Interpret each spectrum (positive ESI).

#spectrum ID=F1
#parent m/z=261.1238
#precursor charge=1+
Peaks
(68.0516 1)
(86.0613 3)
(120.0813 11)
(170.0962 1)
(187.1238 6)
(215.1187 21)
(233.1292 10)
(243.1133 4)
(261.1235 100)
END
Composition C14H17N2O3+; not identified further. Likely class: Carboxylic acids and derivatives. Confidence 1.00. Eluted at 11.8 min.
Annotated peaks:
- 86.0613: C4H8NO+
- 120.0813: C8H10N+
- 170.0962: C12H12N+ (loss of C2H5NO3)
- 187.1238: C12H15N2+ (loss of C2H2O3)
- 215.1187: C13H15N2O+ (loss of CH2O2)
- 233.1292: C13H17N2O2+ (loss of CO)
- 243.1133: C14H15N2O2+ (loss of H2O)
- 261.1235: C14H17N2O3+ (precursor)

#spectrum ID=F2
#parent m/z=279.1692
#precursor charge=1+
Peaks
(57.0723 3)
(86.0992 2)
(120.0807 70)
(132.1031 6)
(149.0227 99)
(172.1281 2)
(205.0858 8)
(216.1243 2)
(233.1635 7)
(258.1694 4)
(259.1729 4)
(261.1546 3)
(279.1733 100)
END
C15H23N2O3+; most likely C15H22N2O3 as [M+H]+. No structure assigned. Likely class: Carboxylic acids and derivatives. Confidence 0.95. Eluted at 12.0 min.
Ranked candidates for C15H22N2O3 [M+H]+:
- H-Leu-Phe-OH, CC(C)CC(N)C(=O)NC(Cc1ccccc1)C(=O)O: 5%
- H-Phe-Leu-OH, CC(C)CC(NC(=O)C(N)Cc1ccccc1)C(=O)O: 5%
- something else: 90%
Annotated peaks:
- 120.0807: C8H10N+
- 132.1031: C6H14NO2+
- 149.0227: C8H5O3+
- 205.0858: C12H13O3+ (loss of C3H10N2)
- 279.1733: C15H23N2O3+ (precursor)

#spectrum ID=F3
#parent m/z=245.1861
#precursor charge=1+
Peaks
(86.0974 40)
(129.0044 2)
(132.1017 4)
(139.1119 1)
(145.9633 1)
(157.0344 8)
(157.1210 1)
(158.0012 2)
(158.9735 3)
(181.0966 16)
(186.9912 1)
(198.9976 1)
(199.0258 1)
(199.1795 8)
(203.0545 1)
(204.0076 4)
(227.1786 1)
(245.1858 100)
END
C12H25N2O3+; most likely C12H24N2O3 as [M+H]+. No structure assigned. Likely class: Carboxylic acids and derivatives. Confidence 0.99. Eluted at 9.7 min.
Ranked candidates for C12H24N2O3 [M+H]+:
- Leucylleucine, CC(C)CC(N)C(=O)NC(CC(C)C)C(=O)O: 8%
- H-Leu-Ile-OH, CCC(C)C(NC(=O)C(N)CC(C)C)C(=O)O: 5%
- H-Ile-Leu-OH, CCC(C)C(N)C(=O)NC(CC(C)C)C(=O)O: 3%
- something else: 84%
Annotated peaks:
- 86.0974: C5H12N+
- 132.1017: C6H14NO2+
- 199.1795: C11H23N2O+ (loss of CH2O2)
- 245.1858: C12H25N2O3+ (precursor)

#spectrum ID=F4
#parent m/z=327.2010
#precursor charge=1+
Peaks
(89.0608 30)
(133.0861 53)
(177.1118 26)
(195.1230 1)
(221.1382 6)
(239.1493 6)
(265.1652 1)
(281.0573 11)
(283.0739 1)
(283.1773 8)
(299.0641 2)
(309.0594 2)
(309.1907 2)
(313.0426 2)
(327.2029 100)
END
Composition C14H31O8+; not identified further. Likely class: Organooxygen compounds. Confidence 1.00. Eluted at 11.4 min.
Annotated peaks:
- 89.0608: C4H9O2+
- 133.0861: C6H13O3+
- 177.1118: C8H17O4+
- 221.1382: C10H21O5+
- 239.1493: C10H23O6+ (loss of C4H8O2)
- 283.1773: C12H27O7+ (loss of C2H4O)
- 327.2029: C14H31O8+ (precursor)

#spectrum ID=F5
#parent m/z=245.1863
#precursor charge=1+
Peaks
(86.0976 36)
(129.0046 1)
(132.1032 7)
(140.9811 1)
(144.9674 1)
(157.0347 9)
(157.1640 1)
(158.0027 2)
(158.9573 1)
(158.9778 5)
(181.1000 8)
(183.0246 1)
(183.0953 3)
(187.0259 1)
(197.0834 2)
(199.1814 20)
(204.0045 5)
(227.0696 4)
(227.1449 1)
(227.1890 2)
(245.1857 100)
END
C12H25N2O3+; most likely C12H24N2O3 as [M+H]+. No structure assigned. Likely class: Carboxylic acids and derivatives. Confidence 0.95. Eluted at 10.5 min.
Ranked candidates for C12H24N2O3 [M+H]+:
- Leucylleucine, CC(C)CC(N)C(=O)NC(CC(C)C)C(=O)O: 8%
- H-Leu-Ile-OH, CCC(C)C(NC(=O)C(N)CC(C)C)C(=O)O: 5%
- H-Ile-Leu-OH, CCC(C)C(N)C(=O)NC(CC(C)C)C(=O)O: 3%
- something else: 84%
Annotated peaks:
- 86.0976: C5H12N+
- 132.1032: C6H14NO2+
- 199.1814: C11H23N2O+ (loss of CH2O2)
- 245.1857: C12H25N2O3+ (precursor)

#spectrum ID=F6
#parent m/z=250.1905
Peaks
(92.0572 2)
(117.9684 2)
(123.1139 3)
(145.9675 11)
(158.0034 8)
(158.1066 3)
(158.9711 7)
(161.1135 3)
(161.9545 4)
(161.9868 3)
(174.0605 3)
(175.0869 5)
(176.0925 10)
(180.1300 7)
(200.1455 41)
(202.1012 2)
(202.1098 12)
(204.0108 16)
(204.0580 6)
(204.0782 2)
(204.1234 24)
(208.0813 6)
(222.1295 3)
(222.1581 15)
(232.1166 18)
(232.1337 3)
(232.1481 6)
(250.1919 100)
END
Unassigned. Eluted at 10.9 min.

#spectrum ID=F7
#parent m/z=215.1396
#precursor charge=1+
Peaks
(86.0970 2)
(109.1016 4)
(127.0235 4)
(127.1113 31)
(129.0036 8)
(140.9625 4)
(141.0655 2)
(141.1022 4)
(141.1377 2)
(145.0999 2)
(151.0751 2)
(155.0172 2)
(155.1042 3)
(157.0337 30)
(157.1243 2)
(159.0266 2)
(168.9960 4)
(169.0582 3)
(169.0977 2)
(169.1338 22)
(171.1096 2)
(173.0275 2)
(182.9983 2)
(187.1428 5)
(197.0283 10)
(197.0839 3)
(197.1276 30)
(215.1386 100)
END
C10H19N2O3+; most likely C10H18N2O3 as [M+H]+. No structure assigned. Confidence 0.93. Eluted at 9.9 min.
Annotated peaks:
- 86.0970: C5H12N+
- 109.1016: C8H13+
- 127.1113: C8H15O+ (loss of C2H4N2O2)
- 141.0655: C6H9N2O2+ (loss of C4H10O)
- 141.1022: C7H13N2O+ (loss of C3H6O2)
- 151.0751: C9H11O2+ (loss of CH8N2O)
- 169.0977: C8H13N2O2+ (loss of C2H6O)
- 169.1338: C9H17N2O+ (loss of CH2O2)
- 197.1276: C10H17N2O2+ (loss of H2O)
- 215.1386: C10H19N2O3+ (precursor)

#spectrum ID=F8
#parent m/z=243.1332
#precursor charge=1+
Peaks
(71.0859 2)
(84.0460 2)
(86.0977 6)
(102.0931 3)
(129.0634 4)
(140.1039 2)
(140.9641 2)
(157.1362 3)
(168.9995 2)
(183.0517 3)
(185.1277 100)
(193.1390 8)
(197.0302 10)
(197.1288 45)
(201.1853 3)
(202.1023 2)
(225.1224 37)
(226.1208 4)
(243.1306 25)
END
C11H19N2O4+; most likely C11H18N2O4 as [M+H]+. No structure assigned. Likely class: Carboxylic acids and derivatives. Confidence 0.96. Eluted at 10.8 min.
Annotated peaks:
- 86.0977: C5H12N+
- 185.1277: C9H17N2O2+ (loss of C2H2O2)
- 197.1288: C10H17N2O2+ (loss of CH2O2)
- 225.1224: C11H17N2O3+ (loss of H2O)

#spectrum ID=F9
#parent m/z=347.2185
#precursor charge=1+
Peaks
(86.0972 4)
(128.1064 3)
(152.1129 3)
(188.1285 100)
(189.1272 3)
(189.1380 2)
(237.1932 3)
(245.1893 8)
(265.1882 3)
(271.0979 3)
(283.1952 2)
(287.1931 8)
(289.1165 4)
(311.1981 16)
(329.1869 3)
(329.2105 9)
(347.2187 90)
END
C16H31N2O6+; most likely C16H30N2O6 as [M+H]+. No structure assigned. Likely class: Carboxylic acids and derivatives. Confidence 0.99. Eluted at 11.3 min.
Annotated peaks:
- 86.0972: C5H12N+
- 188.1285: C9H18NO3+
- 311.1981: C16H27N2O4+ (loss of 2 H2O)
- 347.2187: C16H31N2O6+ (precursor)

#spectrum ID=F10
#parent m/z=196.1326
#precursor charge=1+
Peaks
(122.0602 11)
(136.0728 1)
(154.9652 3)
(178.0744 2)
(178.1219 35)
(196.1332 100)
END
Composition C11H18NO2+; not identified further. Confidence 1.00. Eluted at 11.6 min.
Annotated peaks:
- 122.0602: C7H8NO+ (loss of C4H10O)
- 178.1219: C11H16NO+ (loss of H2O)
- 196.1332: C11H18NO2+ (precursor)

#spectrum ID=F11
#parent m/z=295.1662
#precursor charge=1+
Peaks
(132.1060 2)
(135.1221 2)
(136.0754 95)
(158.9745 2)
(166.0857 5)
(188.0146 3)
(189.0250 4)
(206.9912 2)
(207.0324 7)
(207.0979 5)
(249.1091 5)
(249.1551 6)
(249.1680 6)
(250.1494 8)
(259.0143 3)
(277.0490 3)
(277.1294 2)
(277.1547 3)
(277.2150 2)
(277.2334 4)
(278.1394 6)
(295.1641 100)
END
C15H23N2O4+; most likely C15H22N2O4 as [M+H]+. No structure assigned. Likely class: Carboxylic acids and derivatives. Confidence 0.98. Eluted at 10.5 min.
Annotated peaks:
- 136.0754: C8H10NO+
- 166.0857: C9H12NO2+
- 278.1394: C15H20NO4+ (loss of NH3)
- 295.1641: C15H23N2O4+ (precursor)

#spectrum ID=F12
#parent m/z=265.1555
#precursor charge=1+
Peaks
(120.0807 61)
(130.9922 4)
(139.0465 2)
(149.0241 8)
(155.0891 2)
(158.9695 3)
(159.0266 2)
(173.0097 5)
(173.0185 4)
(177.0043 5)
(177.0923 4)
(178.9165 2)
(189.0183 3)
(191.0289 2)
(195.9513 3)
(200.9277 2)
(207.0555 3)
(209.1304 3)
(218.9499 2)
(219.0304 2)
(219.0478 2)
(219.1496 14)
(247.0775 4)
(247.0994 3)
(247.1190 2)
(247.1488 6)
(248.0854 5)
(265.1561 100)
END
C14H21N2O3+; most likely C14H20N2O3 as [M+H]+. No structure assigned. Likely class: Carboxylic acids and derivatives. Confidence 0.91. Eluted at 10.0 min.
Ranked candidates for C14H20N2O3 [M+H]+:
- Phenylalanylvaline, CC(C)C(NC(=O)C(N)Cc1ccccc1)C(=O)O: 31%
- something else: 69%
Annotated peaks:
- 120.0807: C8H10N+
- 149.0241: C8H5O3+
- 177.0923: C11H13O2+ (loss of C3H8N2O)
- 209.1304: C11H17N2O2+ (loss of C3H4O)
- 219.1496: C13H19N2O+ (loss of CH2O2)
- 265.1561: C14H21N2O3+ (precursor)

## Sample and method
Species: Aspergillus sydowii
Acquired on: TripleTOF 5600
Strain: EXF-12860
Time: 4 days
Treatment: 5.13 M NaCl
Material: culture supernatant
Method: TripleTOF 5600+ positive, Phenyl-Hexyl nanoLC
Project: Untargeted Metabolomics of cell-free extracts from Aspergillus sydowii grown under low- and high-salt conditions
MassIVE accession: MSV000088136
